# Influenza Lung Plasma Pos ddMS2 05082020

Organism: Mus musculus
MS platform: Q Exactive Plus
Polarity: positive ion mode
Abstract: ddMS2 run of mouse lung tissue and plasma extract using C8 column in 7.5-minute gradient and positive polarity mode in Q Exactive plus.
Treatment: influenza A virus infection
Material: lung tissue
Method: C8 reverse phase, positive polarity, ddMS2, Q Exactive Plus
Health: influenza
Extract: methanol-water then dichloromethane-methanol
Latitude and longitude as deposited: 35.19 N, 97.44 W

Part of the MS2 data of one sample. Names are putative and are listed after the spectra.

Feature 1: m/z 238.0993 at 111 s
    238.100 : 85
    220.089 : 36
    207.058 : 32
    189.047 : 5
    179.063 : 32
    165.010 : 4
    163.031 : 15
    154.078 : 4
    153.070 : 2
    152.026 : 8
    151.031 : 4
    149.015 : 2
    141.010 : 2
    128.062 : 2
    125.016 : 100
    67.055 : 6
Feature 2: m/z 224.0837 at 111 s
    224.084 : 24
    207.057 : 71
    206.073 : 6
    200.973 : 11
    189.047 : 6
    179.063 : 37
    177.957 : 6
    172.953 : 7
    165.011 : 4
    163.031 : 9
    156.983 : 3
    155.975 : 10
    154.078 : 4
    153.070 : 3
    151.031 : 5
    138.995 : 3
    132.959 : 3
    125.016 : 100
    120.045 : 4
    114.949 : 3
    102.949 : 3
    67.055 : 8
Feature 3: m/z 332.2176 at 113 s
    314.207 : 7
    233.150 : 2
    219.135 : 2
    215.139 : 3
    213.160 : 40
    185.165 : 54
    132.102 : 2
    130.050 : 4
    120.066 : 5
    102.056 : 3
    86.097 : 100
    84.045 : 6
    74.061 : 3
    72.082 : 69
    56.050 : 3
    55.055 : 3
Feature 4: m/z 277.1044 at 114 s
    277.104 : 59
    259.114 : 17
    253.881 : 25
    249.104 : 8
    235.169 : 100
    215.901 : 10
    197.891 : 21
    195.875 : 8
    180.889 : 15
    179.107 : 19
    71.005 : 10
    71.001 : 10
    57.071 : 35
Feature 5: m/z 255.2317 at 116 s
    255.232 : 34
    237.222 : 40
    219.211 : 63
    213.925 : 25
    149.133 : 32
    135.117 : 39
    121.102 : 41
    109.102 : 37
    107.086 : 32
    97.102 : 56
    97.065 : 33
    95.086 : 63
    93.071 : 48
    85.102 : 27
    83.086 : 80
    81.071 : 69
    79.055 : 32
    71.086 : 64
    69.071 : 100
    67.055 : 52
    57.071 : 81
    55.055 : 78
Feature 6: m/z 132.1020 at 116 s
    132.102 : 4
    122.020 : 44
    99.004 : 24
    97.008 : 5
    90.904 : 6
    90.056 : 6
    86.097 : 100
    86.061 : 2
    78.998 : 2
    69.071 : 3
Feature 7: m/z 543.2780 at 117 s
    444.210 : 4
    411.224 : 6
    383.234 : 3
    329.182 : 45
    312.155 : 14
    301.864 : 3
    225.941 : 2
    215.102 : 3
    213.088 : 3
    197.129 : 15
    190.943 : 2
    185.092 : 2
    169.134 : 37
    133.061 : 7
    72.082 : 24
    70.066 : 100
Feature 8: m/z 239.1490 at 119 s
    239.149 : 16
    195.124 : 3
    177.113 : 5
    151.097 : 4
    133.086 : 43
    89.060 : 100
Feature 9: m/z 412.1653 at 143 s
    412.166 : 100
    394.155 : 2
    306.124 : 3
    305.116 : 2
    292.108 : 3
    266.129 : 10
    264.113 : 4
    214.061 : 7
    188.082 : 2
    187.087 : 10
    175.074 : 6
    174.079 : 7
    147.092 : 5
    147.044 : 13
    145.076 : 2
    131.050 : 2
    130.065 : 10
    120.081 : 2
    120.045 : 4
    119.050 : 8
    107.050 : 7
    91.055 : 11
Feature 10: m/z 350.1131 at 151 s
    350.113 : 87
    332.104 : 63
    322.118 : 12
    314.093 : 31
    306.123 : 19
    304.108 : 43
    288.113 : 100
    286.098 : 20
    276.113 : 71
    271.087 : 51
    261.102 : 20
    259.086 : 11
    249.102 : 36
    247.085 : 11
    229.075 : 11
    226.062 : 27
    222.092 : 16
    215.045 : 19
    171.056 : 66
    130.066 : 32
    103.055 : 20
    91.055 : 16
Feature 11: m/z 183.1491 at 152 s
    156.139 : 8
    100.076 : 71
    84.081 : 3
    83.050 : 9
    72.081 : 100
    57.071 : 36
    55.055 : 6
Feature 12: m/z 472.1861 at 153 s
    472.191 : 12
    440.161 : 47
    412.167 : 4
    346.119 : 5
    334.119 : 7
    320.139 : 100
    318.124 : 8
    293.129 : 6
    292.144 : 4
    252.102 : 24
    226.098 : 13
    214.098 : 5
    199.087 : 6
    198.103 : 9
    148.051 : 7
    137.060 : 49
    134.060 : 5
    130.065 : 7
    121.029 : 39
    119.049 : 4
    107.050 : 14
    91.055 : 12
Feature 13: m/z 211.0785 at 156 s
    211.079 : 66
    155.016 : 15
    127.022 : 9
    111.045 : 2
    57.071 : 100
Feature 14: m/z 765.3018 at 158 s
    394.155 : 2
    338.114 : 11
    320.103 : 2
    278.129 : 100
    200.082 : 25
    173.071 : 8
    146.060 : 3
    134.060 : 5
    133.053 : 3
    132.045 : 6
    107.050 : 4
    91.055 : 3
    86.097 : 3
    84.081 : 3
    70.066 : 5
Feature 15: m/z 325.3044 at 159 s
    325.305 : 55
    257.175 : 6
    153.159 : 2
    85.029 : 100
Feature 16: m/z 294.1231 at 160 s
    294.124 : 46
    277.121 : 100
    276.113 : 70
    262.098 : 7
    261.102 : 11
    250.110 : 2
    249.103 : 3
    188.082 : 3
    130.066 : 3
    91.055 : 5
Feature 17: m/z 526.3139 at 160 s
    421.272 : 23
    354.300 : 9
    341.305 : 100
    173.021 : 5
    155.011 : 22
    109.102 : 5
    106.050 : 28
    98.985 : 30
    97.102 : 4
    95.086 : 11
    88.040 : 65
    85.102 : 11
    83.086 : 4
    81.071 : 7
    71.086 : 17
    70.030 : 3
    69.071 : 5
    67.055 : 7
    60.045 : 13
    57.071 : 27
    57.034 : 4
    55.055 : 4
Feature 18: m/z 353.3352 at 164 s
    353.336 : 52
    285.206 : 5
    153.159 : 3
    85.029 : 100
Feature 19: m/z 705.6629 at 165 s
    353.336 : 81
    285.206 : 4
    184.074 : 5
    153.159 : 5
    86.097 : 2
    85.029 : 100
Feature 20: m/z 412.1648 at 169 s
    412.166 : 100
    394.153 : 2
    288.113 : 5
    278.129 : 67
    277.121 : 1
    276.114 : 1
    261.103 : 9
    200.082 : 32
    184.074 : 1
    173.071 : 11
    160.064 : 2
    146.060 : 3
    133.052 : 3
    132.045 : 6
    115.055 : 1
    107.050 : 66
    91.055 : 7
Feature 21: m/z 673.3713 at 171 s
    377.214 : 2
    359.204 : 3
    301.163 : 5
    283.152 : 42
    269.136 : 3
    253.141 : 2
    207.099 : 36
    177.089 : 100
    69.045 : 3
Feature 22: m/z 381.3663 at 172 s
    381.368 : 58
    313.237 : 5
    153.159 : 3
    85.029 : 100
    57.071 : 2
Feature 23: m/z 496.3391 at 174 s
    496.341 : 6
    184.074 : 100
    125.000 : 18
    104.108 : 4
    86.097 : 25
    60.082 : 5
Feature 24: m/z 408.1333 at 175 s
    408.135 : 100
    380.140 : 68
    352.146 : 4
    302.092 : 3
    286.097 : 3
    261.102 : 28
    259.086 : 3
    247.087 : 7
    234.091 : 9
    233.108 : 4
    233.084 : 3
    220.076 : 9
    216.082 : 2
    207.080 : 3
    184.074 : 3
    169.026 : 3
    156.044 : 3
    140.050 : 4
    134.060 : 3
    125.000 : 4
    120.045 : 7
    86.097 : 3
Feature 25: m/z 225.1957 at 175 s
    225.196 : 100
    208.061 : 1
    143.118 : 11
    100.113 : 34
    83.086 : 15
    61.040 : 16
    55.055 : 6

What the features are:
1 (238.0993): Losses: H2O (water) to 220.089, CH5N (methylamine) to 207.058. Characteristic ions: 125.016 chlorobenzyl. C13H16ClNO, seen as [M+H]+. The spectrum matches Ketamine, CNC1(c2ccccc2Cl)CCCCC1=O (MSI level 2).
2 (224.0837): Ion formula C12H15ClNO+; adduct and structure open. Class: Benzene and substituted derivatives.
3 (332.2176): Ion C15H30N3O5+, likely [M+H]+ of C15H29N3O5; structure open.
Chance of each structure for C15H29N3O5 [M+H]+: Leu-Val-Thr, CC(C)CC(N)C(=O)NC(C(=O)NC(C(=O)O)C(C)O)C(C)C 0.09; Ile-Val-Thr, CCC(C)C(N)C(=O)NC(C(=O)NC(C(=O)O)C(C)O)C(C)C 0.03; not listed 0.88
4 (277.1044): No annotation.
5 (255.2317): Ion formula C16H31O2+; adduct and structure open.
6 (132.1020): Ion C6H14NO2+, likely [M+H]+ of C6H13NO2; structure open. Class: Carboxylic acids and derivatives.
Chance of each structure for C6H13NO2 [M+H]+: Leucine, CC(C)CC(N)C(=O)O 0.25; Isoleucine, CCC(C)C(N)C(=O)O 0.13; Norleucine, CCCCC(N)C(=O)O 0.03; not listed 0.59
7 (543.2780): Ion C23H39N6O9+, likely [M+H]+ of C23H38N6O9; structure open.
Chance of each structure for C23H38N6O9 [M+H]+: CC(C)C(N)C(=O)NC(CC(=O)O)C(=O)N1CCCC1C(=O)NC(C(=O)NC(CC(N)=O)C(=O)O)C(C)C (in silico) 0.20; not listed 0.80
8 (239.1490): Ion formula C10H23O6+; adduct and structure open. Class: Organooxygen compounds.
9 (412.1653): Ion C25H22N3O3+, likely [M+H]+ of C25H21N3O3; structure open.
10 (350.1131): Ion C19H16N3O4+, likely [M+H]+ of C19H15N3O4; structure open.
11 (183.1491): Fragment formulas: 156.139 C9H18NO+, 100.076 C5H10NO+, 83.050 C5H7O+, 72.081 C4H10N+, 57.071 C4H9+, 55.055 C4H7+. Ion formula C10H19N2O+; adduct and structure open.
12 (472.1861): Ion C27H26N3O5+, likely [M+H]+ of C27H25N3O5; structure open.
13 (211.0785): Ion formula C11H15O2S+; adduct and structure open.
14 (765.3018): Unassigned.
15 (325.3044): Unknown.
16 (294.1231): Ion C17H16N3O2+, likely [M+H]+ of C17H15N3O2; structure open.
Chance of each structure for C17H15N3O2 [M+H]+: 4-(6-benzyl-4-hydroxy-5-iminopyrazin-2-yl)phenol, N=c1c(Cc2ccccc2)nc(-c2ccc(O)cc2)cn1O 0.27; not listed 0.73
17 (526.3139): Lipid LPS 18:0 (C24H48NO9P, [M+H]+); chains and positions are not fixed.
18 (353.3352): Unknown.
19 (705.6629): Unassigned.
20 (412.1648): Neutral formula C25H21N3O3 ([M+H]+); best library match Coelenteramide, SMILES O=C(Cc1ccc(O)cc1)Nc1ncc(-c2ccc(O)cc2)nc1Cc1ccccc1.
21 (673.3713): No annotation.
22 (381.3663): Unknown.
23 (496.3391): [M+H]+ of LPC 16:0, C24H50NO7P (rule-based lipid annotation).
24 (408.1333): Not annotated.
25 (225.1957): Dicyclohexylurea, C13H24N2O, [M+H]+, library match (level 2). SMILES O=C(NC1CCCCC1)NC1CCCCC1. Compound class: Organic acids and derivatives / Organic carbonic acids and derivatives.
